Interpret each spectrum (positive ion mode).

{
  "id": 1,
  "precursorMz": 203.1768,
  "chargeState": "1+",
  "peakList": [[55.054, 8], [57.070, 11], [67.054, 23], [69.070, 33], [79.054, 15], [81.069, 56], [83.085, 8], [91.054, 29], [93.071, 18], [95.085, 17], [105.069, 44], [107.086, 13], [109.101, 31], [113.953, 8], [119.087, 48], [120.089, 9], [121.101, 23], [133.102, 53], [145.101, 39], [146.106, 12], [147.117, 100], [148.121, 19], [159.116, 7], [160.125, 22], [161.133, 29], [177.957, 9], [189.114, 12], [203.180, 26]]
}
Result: Ion formula C15H23+; adduct and structure open. tR 544 s.

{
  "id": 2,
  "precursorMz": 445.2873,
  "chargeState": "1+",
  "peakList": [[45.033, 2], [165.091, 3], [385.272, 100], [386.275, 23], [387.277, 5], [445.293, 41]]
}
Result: C25H42NaO5+; most likely C25H42O5 as [M+Na]+. No structure assigned. tR 572 s.

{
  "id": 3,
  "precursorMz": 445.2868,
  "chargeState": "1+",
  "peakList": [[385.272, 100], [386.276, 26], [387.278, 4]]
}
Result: C25H42NaO5+; most likely C25H42O5 as [M+Na]+. No structure assigned. tR 574 s.

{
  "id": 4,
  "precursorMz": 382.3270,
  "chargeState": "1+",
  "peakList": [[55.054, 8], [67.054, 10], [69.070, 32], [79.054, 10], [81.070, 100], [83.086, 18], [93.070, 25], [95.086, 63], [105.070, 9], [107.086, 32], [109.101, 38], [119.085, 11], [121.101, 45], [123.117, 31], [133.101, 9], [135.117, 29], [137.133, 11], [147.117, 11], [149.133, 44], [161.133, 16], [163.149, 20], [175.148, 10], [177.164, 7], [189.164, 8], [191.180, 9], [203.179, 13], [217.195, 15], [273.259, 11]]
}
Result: Main product ions: 149.133 C11H17+, 121.101 C9H13+, 109.101 C8H13+, 95.086 C7H11+, 81.070 C6H9+, 69.070 C5H9+. C23H44NO3+; most likely C23H40O3 as [M+NH4]+. No structure assigned. tR 606 s.

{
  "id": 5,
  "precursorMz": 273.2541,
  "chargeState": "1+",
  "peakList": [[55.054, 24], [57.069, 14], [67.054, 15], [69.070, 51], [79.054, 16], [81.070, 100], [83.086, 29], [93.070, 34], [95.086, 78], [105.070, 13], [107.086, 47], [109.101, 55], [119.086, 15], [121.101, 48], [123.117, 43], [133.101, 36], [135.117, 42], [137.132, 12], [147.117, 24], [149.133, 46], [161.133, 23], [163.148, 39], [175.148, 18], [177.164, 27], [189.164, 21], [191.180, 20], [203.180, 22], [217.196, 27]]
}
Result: Main product ions: 95.086 C7H11+, 81.070 C6H9+. Ion formula C20H33+; adduct and structure open. tR 609 s.

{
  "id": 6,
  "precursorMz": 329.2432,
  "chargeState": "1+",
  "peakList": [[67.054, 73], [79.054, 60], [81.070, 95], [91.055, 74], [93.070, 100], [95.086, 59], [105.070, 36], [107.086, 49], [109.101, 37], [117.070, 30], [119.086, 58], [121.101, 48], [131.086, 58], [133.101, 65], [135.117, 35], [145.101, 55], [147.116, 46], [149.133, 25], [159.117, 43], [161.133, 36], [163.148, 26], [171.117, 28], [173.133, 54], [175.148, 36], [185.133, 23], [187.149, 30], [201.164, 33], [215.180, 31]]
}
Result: Assigned ions: 93.070 C7H9+, 81.070 C6H9+. Ion formula C22H33O2+; adduct and structure open. tR 618 s.

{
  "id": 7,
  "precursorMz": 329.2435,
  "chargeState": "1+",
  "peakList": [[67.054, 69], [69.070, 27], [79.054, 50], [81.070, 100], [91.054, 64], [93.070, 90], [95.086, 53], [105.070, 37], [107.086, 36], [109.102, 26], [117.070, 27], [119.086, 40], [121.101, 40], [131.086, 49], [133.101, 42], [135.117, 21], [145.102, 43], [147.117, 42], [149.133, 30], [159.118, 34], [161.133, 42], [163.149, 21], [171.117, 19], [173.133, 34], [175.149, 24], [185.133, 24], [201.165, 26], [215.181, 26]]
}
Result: Assigned ions: 95.086 C7H11+, 93.070 C7H9+, 91.054 C7H7+, 81.070 C6H9+, 79.054 C6H7+, 67.054 C5H7+. Ion formula C22H33O2+; adduct and structure open. Likely class: Fatty Acyls. tR 621 s.

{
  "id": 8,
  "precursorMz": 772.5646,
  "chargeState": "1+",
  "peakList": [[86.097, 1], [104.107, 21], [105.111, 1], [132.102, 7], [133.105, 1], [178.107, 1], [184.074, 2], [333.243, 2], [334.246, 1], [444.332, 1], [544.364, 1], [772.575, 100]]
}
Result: Fragments: 132.102 C6H14NO2+, 104.107 C5H14NO+. Best ion formula, uncertain: C46H78NO8+. tR 634 s.

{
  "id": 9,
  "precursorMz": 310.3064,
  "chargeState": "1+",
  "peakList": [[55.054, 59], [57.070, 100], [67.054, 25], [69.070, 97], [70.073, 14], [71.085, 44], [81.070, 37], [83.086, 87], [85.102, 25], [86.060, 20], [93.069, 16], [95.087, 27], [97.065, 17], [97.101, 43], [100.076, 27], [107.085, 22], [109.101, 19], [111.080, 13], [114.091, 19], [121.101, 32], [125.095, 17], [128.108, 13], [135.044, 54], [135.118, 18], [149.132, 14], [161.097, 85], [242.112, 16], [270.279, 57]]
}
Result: Assigned ions: 83.086 C6H11+, 69.070 C5H9+, 57.070 C4H9+, 55.054 C4H7+. C20H40NO+; most likely C20H39NO as [M+H]+. No structure assigned. tR 648 s.

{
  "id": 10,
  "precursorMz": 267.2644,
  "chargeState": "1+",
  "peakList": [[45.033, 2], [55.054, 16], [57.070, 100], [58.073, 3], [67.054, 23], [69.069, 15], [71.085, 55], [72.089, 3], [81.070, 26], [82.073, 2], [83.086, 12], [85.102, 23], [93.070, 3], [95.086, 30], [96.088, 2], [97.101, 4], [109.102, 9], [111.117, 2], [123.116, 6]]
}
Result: Fragment formulas: 95.086 C7H11+, 85.102 C6H13+, 81.070 C6H9+, 71.085 C5H11+, 67.054 C5H7+, 57.070 C4H9+. Ion formula C18H35O+; adduct and structure open. Likely class: Fatty Acyls. tR 658 s.

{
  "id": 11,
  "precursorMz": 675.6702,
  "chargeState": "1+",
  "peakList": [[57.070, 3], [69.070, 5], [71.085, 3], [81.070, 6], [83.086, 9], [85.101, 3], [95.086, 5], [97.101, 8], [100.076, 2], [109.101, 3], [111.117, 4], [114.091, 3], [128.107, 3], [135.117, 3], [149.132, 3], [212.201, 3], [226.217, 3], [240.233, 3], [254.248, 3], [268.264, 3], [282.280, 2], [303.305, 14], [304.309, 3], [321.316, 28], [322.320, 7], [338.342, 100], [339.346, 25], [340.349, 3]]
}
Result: Peaks explained: 338.342 C22H44NO+, 321.316 C22H41O+, 303.305 C22H39+, 83.086 C6H11+. Ion formula C44H87N2O2+; adduct and structure open. Likely class: Fatty Acyls. tR 669 s.

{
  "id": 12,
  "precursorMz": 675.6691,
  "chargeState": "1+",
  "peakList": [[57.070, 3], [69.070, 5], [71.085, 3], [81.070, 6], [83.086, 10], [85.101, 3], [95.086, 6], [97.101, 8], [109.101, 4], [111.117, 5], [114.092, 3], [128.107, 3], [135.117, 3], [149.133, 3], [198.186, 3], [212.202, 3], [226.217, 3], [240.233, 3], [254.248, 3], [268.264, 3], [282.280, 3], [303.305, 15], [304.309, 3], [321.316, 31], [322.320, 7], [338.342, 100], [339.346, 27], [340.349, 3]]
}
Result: Fragments: 338.342 C22H44NO+, 321.316 C22H41O+, 303.305 C22H39+. Ion formula C44H87N2O2+; adduct and structure open. Likely class: Fatty Acyls. tR 672 s.

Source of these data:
Sample origin: Taonia atomaria
Acquired on: LCMS q-Tof
Preparation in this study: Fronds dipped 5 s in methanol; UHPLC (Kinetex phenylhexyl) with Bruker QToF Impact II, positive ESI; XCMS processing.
Sample metadata: material: algal surface extract; extract: methanol, 5 s dip
Dataset: Taonia atomaria surface metabolome 2017 monitoring
Keywords: Seaweed, Taonia atomaria, Surface metabolome, Epibiosis, LCMS
MassIVE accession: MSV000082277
